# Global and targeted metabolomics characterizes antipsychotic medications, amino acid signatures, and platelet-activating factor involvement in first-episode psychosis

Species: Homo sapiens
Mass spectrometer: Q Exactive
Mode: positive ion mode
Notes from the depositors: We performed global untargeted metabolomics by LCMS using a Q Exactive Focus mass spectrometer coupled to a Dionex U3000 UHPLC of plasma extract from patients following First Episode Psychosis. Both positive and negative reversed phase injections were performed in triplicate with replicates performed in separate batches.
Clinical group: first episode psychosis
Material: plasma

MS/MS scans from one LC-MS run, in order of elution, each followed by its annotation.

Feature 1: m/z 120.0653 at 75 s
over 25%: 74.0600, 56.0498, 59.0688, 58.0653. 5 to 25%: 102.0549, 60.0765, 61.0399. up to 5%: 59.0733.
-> Ion C4H10NO3+, likely [M+H]+ of C4H9NO3; structure open. Estimated probability 0.96.
Chance of each structure for C4H9NO3 [M+H]+: threonine, CC(O)C(N)C(=O)O, p=0.15; none of these, p=0.85
Fragment ions: 102.0549 C4H8NO2+ (H2O lost); 74.0600 C3H8NO+ (CH2O2 lost); 58.0653 C3H8N+ (CH2O3 lost); 56.0498 C3H6N+ (CH2O2 + H2O lost)

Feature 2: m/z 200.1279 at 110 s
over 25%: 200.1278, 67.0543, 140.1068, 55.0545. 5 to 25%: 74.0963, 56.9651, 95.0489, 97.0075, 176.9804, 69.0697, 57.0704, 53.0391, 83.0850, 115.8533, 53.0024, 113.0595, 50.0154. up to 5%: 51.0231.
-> The ion is C10H18NO3+. Estimated probability 1.00.
Fragment ions: 200.1278 C10H18NO3+ precursor; 140.1068 C8H14NO+ (C2H4O2 lost); 113.0595 C6H9O2+ (C4H9NO lost); 95.0489 C6H7O+; 83.0850 C6H11+; 74.0963 C4H12N+; 69.0697 C5H9+; 67.0543 C5H7+; 57.0704 C4H9+; 55.0545 C4H7+; 53.0391 C4H5+; 53.0024 C3HO+; 51.0231 C4H3+; 50.0154 C4H2+•

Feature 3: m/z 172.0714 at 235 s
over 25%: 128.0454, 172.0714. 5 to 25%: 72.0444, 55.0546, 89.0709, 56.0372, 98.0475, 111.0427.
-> Formula C6H9N3O3, ion [M+H]+. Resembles Metronidazole (Cc1ncc([N+](=O)[O-])n1CCO) but not peak for peak; possibly an isomer.
Fragment ions: 172.0714 C6H10N3O3+ precursor; 128.0454 C4H6N3O2+ (C2H4O lost)

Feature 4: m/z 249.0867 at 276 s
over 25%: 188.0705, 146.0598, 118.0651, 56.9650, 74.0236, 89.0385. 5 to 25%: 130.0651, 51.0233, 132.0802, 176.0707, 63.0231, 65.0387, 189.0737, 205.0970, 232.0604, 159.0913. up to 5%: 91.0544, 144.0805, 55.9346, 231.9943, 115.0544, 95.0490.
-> Ion C12H13N2O4+, likely [M+H]+ of C12H12N2O4; structure open. Estimated probability 0.99.
Chance of each structure for C12H12N2O4 [M+H]+: 3-(2-amino-2-carboxyethyl)indole-1-carboxylic acid, NC(Cc1cn(C(=O)O)c2ccccc12)C(=O)O, p=0.30; 2-(carboxyamino)-3-(1H-indol-3-yl)propanoic acid, O=C(O)NC(Cc1c[nH]c2ccccc12)C(=O)O, p=0.30; none of these, p=0.40
Fragment ions: 232.0604 C12H10NO4+ (NH3 lost); 205.0970 C11H13N2O2+ (CO2 lost); 188.0705 C11H10NO2+ (CH3NO2 lost); 176.0707 C10H10NO2+ (C2H3NO2 lost); 159.0913 C10H11N2+ (C2H2O4 lost); 146.0598 C9H8NO+; 144.0805 C10H10N+; 132.0802 C9H10N+; 130.0651 C9H8N+; 118.0651 C8H8N+; 115.0544 C9H7+; 95.0490 C6H7O+; 91.0544 C7H7+; 89.0385 C7H5+; 74.0236 C2H4NO2+; 65.0387 C5H5+; 63.0231 C5H3+; 51.0233 C4H3+

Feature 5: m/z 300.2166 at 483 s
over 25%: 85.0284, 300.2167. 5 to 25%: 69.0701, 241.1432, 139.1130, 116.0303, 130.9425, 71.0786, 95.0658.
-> The ion is C16H30NO4+. Class: Fatty Acyls. Estimated probability 1.00.
Fragment ions: 300.2167 C16H30NO4+ precursor; 241.1432 C13H21O4+ (C3H9N lost); 85.0284 C4H5O2+; 69.0701 C5H9+

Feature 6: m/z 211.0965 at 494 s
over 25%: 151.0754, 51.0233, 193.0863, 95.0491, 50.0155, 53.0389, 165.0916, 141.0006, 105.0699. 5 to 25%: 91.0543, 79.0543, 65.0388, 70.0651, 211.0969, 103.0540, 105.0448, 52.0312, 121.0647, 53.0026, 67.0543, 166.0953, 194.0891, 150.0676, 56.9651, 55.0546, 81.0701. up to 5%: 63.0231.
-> Formula only (level 4): C11H14O4, [M+H]+.
Fragment ions: 211.0969 C11H15O4+ precursor; 193.0863 C11H13O3+ (H2O lost); 165.0916 C10H13O2+ (CH2O2 lost); 151.0754 C9H11O2+ (C2H4O2 lost); 121.0647 C8H9O+ (C3H6O3 lost); 105.0699 C8H9+; 103.0540 C8H7+; 95.0491 C6H7O+; 91.0543 C7H7+; 81.0701 C6H9+; 79.0543 C6H7+; 67.0543 C5H7+; 65.0388 C5H5+; 63.0231 C5H3+; 55.0546 C4H7+; 53.0389 C4H5+; 53.0026 C3HO+; 51.0233 C4H3+; 50.0155 C4H2+•

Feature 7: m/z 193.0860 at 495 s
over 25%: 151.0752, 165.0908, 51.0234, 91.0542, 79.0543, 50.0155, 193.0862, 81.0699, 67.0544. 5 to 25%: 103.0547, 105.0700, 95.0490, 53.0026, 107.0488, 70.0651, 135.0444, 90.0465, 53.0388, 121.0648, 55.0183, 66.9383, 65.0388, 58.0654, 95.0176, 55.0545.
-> Level 4: C11H13O3+. Co-elutes with 6, which gives this ion as a fragment: possibly formed in the source.
Fragment ions: 193.0862 C11H13O3+ precursor; 165.0908 C10H13O2+ (CO lost); 151.0752 C9H11O2+ (C2H2O lost); 135.0444 C8H7O2+ (C3H6O lost); 121.0648 C8H9O+ (C3H4O2 lost); 107.0488 C7H7O+ (C4H6O2 lost); 105.0700 C8H9+ (C3H4O3 lost); 103.0547 C8H7+ (C3H6O3 lost); 95.0490 C6H7O+ (C5H6O2 lost); 91.0542 C7H7+; 90.0465 C7H6+•; 81.0699 C6H9+; 79.0543 C6H7+; 67.0544 C5H7+; 65.0388 C5H5+; 55.0545 C4H7+; 55.0183 C3H3O+; 53.0388 C4H5+; 53.0026 C3HO+; 51.0234 C4H3+; 50.0155 C4H2+•

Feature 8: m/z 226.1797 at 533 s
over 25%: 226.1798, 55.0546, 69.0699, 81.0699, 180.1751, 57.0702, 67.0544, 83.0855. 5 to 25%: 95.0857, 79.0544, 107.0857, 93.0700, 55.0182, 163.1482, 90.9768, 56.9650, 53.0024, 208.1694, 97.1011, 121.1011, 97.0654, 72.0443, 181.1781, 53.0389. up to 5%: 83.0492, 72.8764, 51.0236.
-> The ion is C13H24NO2+. Estimated probability 1.00.
Fragment ions: 226.1798 C13H24NO2+ precursor; 208.1694 C13H22NO+ (H2O lost); 180.1751 C12H22N+ (CH2O2 lost); 163.1482 C12H19+ (CH5NO2 lost); 121.1011 C9H13+; 107.0857 C8H11+; 97.1011 C7H13+; 97.0654 C6H9O+; 95.0857 C7H11+; 93.0700 C7H9+; 83.0855 C6H11+; 83.0492 C5H7O+; 81.0699 C6H9+; 79.0544 C6H7+; 72.0443 C3H6NO+; 69.0699 C5H9+; 67.0544 C5H7+; 57.0702 C4H9+; 55.0546 C4H7+; 55.0182 C3H3O+; 53.0389 C4H5+; 53.0024 C3HO+; 51.0236 C4H3+

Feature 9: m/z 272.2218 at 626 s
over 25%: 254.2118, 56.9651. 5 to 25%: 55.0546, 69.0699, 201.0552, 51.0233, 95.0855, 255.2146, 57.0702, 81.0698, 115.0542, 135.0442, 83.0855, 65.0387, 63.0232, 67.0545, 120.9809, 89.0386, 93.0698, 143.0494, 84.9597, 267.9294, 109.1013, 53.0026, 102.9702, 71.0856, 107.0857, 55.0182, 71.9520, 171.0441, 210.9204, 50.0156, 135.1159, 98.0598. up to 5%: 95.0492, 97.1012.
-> The ion is C15H30NO3+. Estimated probability 1.00.
Fragment ions: 254.2118 C15H28NO2+ (H2O lost); 135.1159 C10H15+; 115.0542 C9H7+; 109.1013 C8H13+; 107.0857 C8H11+; 98.0598 C5H8NO+; 97.1012 C7H13+; 95.0855 C7H11+; 95.0492 C6H7O+; 93.0698 C7H9+; 89.0386 C7H5+; 83.0855 C6H11+; 81.0698 C6H9+; 71.0856 C5H11+; 69.0699 C5H9+; 67.0545 C5H7+; 65.0387 C5H5+; 63.0232 C5H3+; 57.0702 C4H9+; 55.0546 C4H7+; 55.0182 C3H3O+; 53.0026 C3HO+; 51.0233 C4H3+

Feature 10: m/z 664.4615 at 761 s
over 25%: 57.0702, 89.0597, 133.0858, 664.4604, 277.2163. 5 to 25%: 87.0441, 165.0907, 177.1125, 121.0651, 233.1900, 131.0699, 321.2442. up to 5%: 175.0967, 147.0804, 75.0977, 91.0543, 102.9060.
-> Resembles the [M+NH4]+ spectrum of Nonoxynol-9 (CCCCCCCCCc1ccc(OCCOCCOCCOCCOCCOCCOCCOCCOCCO)cc1, m/z 634.4525); the precursor differs by +CH2O. Likely C34H62O11, observed as [M+NH4]+. The formula is firmer than the structure.
Fragment ions: 664.4604 C34H66NO11+ precursor; 277.2163 C18H29O2+; 177.1125 C8H17O4+; 175.0967 C8H15O4+; 165.0907 C10H13O2+; 147.0804 C10H11O+; 133.0858 C6H13O3+; 131.0699 C6H11O3+; 121.0651 C8H9O+; 91.0543 C7H7+; 89.0597 C4H9O2+; 87.0441 C4H7O2+; 57.0702 C4H9+

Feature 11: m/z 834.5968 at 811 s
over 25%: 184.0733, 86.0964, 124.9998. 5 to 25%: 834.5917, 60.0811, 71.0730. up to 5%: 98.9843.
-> Lipid PC 40:6 (C48H84NO8P, [M+H]+); chains and positions are not fixed. Estimated probability 0.98.
Fragment ions: 834.5917 C48H85NO8P+ precursor; 184.0733 C5H15NO4P+; 124.9998 C2H6O4P+; 98.9843 H4O4P+; 86.0964 C5H12N+; 60.0811 C3H10N+

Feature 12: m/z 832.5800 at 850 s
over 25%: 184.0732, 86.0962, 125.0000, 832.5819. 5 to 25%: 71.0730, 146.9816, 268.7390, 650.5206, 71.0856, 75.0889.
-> The ion is C46H84NNaO8P+. This ion alone may not settle the call. Estimated probability 0.95.
Fragment ions: 832.5819 C46H84NNaO8P+ precursor; 146.9816 C2H5NaO4P+; 86.0962 C5H12N+; 71.0856 C5H11+
